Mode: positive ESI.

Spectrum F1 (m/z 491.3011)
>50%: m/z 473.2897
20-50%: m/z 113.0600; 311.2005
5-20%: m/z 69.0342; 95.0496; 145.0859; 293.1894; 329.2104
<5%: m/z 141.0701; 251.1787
Fragments: 473.2897 C28H41O6+, 311.2005 C21H27O2+. C28H43O7+; most likely C28H42O7 as [M+H]+. No structure assigned. Class: Steroids and steroid derivatives. Estimated probability 0.91. Elutes at 4.9 min.
Ranked candidates: COC1CC(OC2CCC3(C)C(=CCC4C3C(=O)C3OC(C)C5CCC4(O)C35C)C2)OC(C)C1O as [M+H]+ 10%; COC1CC(OC2CCC3(C)C(=CCC4C3CC(O)C3(C)C(O)(C(C)=O)CCC43O)C2)OC(C)C1O as [M+H-H2O]+ 8%; COC1CC(OC2CCC3(C)C(=CCC4C3CCC3(C)C5C6COC43OC5CO6)C2)OC(C)C1O as [M+H]+ 6%; none of these 76%

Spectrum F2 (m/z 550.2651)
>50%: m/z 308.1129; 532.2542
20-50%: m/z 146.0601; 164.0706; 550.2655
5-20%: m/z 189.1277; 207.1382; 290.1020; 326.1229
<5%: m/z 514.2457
Main product ions: 532.2542 C28H38NO9+, 308.1129 C15H18NO6+. Tentative composition C28H40NO10+. Estimated probability 0.83. Elutes at 4.9 min.

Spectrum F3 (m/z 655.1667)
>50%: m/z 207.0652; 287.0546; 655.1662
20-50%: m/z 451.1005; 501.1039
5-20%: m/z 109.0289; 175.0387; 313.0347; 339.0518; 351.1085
Ion formula C32H31O15+; adduct and structure open. Class: Flavonoids. Estimated probability 0.91. Elutes at 4.8 min.

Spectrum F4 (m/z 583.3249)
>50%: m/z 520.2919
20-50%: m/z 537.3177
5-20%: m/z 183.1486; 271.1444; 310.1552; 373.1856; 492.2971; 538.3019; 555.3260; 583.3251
C30H43N6O6+; most likely C30H42N6O6 as [M+H]+. No structure assigned. Class: Carboxylic acids and derivatives. Estimated probability 0.94. Elutes at 4.9 min.

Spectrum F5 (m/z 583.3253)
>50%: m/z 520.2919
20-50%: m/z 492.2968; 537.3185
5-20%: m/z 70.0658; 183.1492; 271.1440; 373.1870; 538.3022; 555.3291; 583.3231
Peaks explained: 537.3185 C29H41N6O4+, 520.2919 C29H38N5O4+. C30H43N6O6+; most likely C30H42N6O6 as [M+H]+. No structure assigned. Class: Carboxylic acids and derivatives. Estimated probability 0.94. Elutes at 4.9 min.

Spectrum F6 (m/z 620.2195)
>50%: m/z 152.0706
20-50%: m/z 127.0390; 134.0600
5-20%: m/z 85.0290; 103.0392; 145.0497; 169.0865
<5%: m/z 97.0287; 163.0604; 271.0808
Fragment formulas: 152.0706 C8H10NO2+, 134.0600 C8H8NO+, 127.0390 C6H7O3+. Ion formula C26H38NO16+; adduct and structure open. Estimated probability 0.97. Elutes at 4.9 min.

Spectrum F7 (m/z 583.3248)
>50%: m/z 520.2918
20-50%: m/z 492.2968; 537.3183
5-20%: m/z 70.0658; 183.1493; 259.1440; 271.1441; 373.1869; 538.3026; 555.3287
Assigned ions: 537.3183 C29H41N6O4+, 520.2918 C29H38N5O4+, 492.2968 C28H38N5O3+, 271.1441 C16H19N2O2+. C30H43N6O6+; most likely C30H42N6O6 as [M+H]+. No structure assigned. Class: Carboxylic acids and derivatives. Estimated probability 0.94. Elutes at 4.9 min.

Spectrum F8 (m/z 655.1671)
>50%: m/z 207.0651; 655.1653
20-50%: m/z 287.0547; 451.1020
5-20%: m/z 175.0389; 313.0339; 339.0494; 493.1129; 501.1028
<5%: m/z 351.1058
Fragments: 451.1020 C24H19O9+, 287.0547 C15H11O6+, 207.0651 C11H11O4+. Ion formula C32H31O15+; adduct and structure open. Class: Flavonoids. Estimated probability 0.91. Elutes at 4.8 min.

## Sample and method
Sample origin: Stapelia gigantea
Mass spectrometer: Orbitrap Fusion
Study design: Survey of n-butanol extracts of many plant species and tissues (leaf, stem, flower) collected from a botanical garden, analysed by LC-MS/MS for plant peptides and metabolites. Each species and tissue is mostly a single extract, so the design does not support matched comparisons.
Material: leaf
Setting: botanical garden, adult live plants
Dataset: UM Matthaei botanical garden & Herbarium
